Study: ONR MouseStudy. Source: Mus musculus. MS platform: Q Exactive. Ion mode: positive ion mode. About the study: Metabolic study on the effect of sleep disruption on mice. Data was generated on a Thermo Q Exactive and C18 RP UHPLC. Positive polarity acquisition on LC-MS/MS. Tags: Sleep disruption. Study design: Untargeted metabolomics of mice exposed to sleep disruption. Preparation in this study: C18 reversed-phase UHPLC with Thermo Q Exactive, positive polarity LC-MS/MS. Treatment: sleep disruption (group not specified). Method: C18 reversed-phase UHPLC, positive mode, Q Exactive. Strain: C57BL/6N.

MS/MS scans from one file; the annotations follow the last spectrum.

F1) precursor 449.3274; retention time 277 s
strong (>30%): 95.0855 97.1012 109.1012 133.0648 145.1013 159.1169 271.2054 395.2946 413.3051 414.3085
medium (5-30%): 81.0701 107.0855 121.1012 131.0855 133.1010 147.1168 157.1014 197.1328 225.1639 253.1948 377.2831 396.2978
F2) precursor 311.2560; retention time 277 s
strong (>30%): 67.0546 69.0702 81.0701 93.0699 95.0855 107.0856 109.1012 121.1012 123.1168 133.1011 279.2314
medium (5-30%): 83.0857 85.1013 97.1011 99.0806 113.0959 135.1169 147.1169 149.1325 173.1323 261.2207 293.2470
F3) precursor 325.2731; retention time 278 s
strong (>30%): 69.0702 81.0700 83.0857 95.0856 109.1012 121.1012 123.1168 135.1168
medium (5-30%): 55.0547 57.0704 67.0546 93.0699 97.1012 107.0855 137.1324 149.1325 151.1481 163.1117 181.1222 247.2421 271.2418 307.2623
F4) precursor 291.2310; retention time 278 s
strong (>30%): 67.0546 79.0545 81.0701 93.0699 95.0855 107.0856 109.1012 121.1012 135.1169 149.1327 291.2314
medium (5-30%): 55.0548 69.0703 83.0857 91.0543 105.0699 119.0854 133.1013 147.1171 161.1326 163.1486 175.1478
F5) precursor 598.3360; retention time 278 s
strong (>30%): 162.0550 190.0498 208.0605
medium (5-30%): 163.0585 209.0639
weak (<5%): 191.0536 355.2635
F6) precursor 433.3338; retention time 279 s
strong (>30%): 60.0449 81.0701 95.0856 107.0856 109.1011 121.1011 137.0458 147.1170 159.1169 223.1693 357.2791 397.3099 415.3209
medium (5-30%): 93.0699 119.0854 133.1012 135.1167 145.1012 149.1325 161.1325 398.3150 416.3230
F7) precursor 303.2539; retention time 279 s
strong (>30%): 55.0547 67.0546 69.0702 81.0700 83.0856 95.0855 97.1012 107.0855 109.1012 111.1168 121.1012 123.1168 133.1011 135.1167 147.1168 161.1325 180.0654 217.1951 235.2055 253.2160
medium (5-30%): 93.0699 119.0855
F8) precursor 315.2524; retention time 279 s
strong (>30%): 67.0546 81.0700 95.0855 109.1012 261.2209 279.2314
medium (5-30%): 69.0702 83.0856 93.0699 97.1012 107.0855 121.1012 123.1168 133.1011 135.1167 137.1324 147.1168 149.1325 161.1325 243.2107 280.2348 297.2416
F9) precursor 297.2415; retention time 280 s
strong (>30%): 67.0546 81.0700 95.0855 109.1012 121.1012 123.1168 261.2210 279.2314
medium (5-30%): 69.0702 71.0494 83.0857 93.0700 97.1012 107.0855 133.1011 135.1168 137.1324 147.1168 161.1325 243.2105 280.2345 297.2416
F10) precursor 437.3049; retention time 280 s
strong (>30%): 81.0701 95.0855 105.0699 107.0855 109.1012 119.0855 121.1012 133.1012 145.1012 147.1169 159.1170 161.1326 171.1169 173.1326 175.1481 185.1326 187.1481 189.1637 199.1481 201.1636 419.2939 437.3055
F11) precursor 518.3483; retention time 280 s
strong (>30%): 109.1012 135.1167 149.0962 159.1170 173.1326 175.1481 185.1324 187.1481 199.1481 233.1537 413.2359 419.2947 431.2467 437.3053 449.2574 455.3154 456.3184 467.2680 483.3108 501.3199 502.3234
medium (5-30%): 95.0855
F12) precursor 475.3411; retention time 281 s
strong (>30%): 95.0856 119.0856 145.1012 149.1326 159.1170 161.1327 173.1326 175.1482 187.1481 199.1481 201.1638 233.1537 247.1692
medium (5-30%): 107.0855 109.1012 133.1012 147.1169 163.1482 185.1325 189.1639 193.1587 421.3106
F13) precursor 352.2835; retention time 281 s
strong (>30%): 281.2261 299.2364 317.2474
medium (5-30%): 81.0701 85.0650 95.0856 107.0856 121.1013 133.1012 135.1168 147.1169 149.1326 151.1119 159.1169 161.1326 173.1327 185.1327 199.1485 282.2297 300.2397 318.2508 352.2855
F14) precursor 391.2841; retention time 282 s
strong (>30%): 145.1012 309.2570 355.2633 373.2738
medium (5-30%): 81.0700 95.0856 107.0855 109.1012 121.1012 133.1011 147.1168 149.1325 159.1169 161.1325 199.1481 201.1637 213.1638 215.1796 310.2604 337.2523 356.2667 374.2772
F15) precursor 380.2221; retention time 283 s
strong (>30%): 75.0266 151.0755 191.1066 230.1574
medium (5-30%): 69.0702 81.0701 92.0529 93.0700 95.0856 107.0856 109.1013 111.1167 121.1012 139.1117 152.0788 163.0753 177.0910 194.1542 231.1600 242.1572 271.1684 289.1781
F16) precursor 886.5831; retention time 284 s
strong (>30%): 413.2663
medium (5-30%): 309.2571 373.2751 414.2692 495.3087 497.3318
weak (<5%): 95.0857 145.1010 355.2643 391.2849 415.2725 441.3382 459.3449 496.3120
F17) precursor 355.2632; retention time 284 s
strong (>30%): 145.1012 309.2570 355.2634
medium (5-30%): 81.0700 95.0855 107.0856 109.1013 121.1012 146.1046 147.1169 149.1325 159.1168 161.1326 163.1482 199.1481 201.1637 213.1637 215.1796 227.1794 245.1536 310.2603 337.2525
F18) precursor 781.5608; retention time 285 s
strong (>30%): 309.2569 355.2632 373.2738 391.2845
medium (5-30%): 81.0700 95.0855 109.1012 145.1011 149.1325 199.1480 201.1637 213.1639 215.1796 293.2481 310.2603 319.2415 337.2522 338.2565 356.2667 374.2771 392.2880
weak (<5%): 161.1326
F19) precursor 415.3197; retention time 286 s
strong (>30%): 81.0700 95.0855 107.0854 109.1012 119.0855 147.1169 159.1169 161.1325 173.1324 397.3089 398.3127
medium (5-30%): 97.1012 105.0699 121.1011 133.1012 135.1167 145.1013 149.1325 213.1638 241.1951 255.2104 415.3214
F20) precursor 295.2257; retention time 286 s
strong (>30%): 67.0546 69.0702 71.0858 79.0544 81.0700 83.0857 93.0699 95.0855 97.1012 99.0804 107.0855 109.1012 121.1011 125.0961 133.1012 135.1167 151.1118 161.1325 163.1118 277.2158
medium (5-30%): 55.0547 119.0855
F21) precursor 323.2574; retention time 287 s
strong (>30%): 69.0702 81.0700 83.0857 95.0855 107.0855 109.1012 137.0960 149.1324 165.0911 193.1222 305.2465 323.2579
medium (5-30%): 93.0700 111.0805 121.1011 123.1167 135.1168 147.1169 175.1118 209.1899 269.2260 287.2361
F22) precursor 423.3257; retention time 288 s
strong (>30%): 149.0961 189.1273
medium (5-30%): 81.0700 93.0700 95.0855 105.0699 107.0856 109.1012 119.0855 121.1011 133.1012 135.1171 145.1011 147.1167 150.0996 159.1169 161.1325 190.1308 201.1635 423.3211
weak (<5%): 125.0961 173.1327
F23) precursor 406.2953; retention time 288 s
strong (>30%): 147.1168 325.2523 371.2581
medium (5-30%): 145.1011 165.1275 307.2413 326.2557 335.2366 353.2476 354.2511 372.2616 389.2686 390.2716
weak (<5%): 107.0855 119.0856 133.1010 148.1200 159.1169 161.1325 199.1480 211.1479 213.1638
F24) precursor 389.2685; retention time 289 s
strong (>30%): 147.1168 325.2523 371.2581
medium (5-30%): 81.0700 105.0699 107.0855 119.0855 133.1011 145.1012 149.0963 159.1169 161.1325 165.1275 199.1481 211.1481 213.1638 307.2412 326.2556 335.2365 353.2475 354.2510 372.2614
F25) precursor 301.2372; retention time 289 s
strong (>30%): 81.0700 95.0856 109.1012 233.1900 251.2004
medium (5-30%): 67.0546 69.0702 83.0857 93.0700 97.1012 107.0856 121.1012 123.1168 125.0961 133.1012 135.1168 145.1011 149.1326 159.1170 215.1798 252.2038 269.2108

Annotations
F1 (449.3274): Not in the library, but it fragments like trihydroxycholestanoic acid (CC(CCCC(C)C1CCC2C3C(O)CC4CC(O)CCC4(C)C3CC(O)C12C)C(=O)O) offset by -2.0157 = -H2. Formula C27H44O5, [M+H]+. Treat the relationship as a lead only.
F2 (311.2560): Composition C19H35O3+; not identified further.
F3 (325.2731): Composition C20H37O3+; not identified further.
F4 (291.2310): Peaks explained: 149.1327 C11H17+, 135.1169 C10H15+, 107.0856 C8H11+, 93.0699 C7H9+. Composition C19H31O2+; not identified further. Likely class: Fatty Acyls. (p = 1.00)
F5 (598.3360): Unknown.
F6 (433.3338): Composition C27H45O4+; not identified further. (p = 1.00).
Ranked candidates for C27H46O5 [M+H-H2O]+: 1beta,3alpha,7alpha-trihydroxy-5beta-cholestan-26-oic acid, CC(CCCC(C)C1CCC2C3C(O)CC4CC(O)CC(O)C4(C)C3CCC12C)C(=O)O (0.10) | other (0.90)
F7 (303.2539): Peaks explained: 217.1951 C16H25+, 95.0855 C7H11+, 69.0702 C5H9+. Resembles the [M+H]+ spectrum of Nephrosteranic acid (CCCCCCCCCCCC1OC(=O)C(C)C1C(=O)O, m/z 299.2217); the precursor differs by +H4. That gives C17H34O4 ([M+H]+). The scaffold is a hypothesis.
F8 (315.2524): C18H35O4+; most likely C18H34O4 as [M+H]+. No structure assigned.
Ranked candidates for C18H34O4 [M+H]+: 18-hydroxy-(9,10)-epoxy-octadecanoate, O=C(O)CCCCCCCC1OC1CCCCCCCCO (0.10) | other (0.90)
F9 (297.2415): Fragment formulas: 279.2314 C18H31O2+, 95.0855 C7H11+, 81.0700 C6H9+. Composition C18H33O3+; not identified further. (p = 1.00)
F10 (437.3049): Fragments: 187.1481 C14H19+, 173.1326 C13H17+, 159.1170 C12H15+, 95.0855 C7H11+. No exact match. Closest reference: enoxolone, CC1(C(=O)O)CCC2(C)CCC3(C)C(=CC(=O)C4C5(C)CCC(O)C(C)(C)C5CCC43C)C2C1 ([M+H-H2O]+ 453.3363), shifted by -16.0313 (-CH4). That gives C29H41O3+. The link is tentative. Possibly an in-source product of F11.
F11 (518.3483): Assigned ions: 455.3154 C29H43O4+, 149.0962 C10H13O+. C30H48NO6+; most likely C30H44O6 as [M+NH4]+. No structure assigned. (p = 0.98)
F12 (475.3411): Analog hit: ilexgeninA | CC1CCC2(C(=O)O)CCC3(C)C(=CCC4C5(C)CCC(O)C(C)(C(=O)O)C5CCC43C)C2C1(C)O | [M+H]+ | delta -27.9949 | -CO. That gives C29H46O5 ([M+H]+). The link is tentative.
F13 (352.2835): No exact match. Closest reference: ChenoDeoxyCholic acid, CC(CCC(=O)O)C1CCC2C3C(O)CC4CC(O)CCC4(C)C3CCC12C ([M+NH4]+ 410.3265), shifted by -58.0419 (-C3H6O). Ion C21H38NO3+, neutral C21H34O3. Treat the relationship as a lead only.
F14 (391.2841): Fragments: 373.2738 C24H37O3+, 355.2633 C24H35O2+, 309.2570 C23H33+, 145.1012 C11H13+. Putatively 12-Ketolithocholic acid (C24H38O4, [M+H]+): CC(CCC(=O)O)C1CCC2C3CCC4CC(O)CCC4(C)C3CC(=O)C12C
F15 (380.2221): C21H34NO3S+; most likely C21H33NO3S as [M+H]+. No structure assigned.
Ranked candidates for C21H33NO3S [M+H]+: CSCCNC(=O)C(C)CCCC1(C)CCc2cc(O)c(C)c(C)c2O1 (in silico) (0.21) | other (0.79)
F16 (886.5831): Not annotated.
F17 (355.2632): Fragments: 309.2570 C23H33+, 149.1325 C11H17+, 145.1012 C11H13+. Composition C24H35O2+; not identified further. Likely class: Steroids and steroid derivatives. Possibly formed in the source. (p = 1.00)
F18 (781.5608): Composition C48H77O8+; not identified further.
F19 (415.3197): Composition C27H43O3+; not identified further. Likely class: Steroids and steroid derivatives. (p = 1.00)
F20 (295.2257): Fragment formulas: 277.2158 C18H29O2+, 151.1118 C10H15O+, 99.0804 C6H11O+, 81.0700 C6H9+, 71.0858 C5H11+, 67.0546 C5H7+. Composition C18H31O3+; not identified further. (p = 1.00)
F21 (323.2574): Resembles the [M+H]+ spectrum of FA 20:4 (m/z 305.2475); the precursor differs by +H2O. That gives C20H35O3+. Suggests water added: a hydrated form, or a less dehydrated ion of the same compound. The formula is firmer than the structure.
F22 (423.3257): Composition C29H43O2+; not identified further. Likely class: Prenol lipids.
F23 (406.2953): C24H40NO4+; most likely C24H36O4 as [M+NH4]+. No structure assigned. Likely class: Steroids and steroid derivatives.
Ranked candidates for C24H36O4 [M+NH4]+: 3,12-Diketocholanic acid, CC(CCC(=O)O)C1CCC2C3CCC4CC(=O)CCC4(C)C3CC(=O)C12C (0.45) | 3,7-Diketocholanic acid, CC(CCC(=O)O)C1CCC2C3C(=O)CC4CC(=O)CCC4(C)C3CCC12C (0.07) | other (0.48)
F24 (389.2685): Composition C24H37O4+; not identified further. Likely class: Steroids and steroid derivatives.
F25 (301.2372): Assigned ions: 251.2004 C16H27O2+, 233.1900 C16H25O+, 109.1012 C8H13+, 95.0856 C7H11+, 81.0700 C6H9+, 67.0546 C5H7+. C17H33O4+; most likely C17H32O4 as [M+H]+. No structure assigned. Likely class: Fatty Acyls. (p = 0.98).
Ranked candidates for C17H32O4 [M+H]+: methyl 16-hydroxy-9-oxohexadecanoate, COC(=O)CCCCCCCC(=O)CCCCCCCO (0.49) | methyl 16-hydroxy-8-oxohexadecanoate, COC(=O)CCCCCCC(=O)CCCCCCCCO (0.05) | other (0.46)
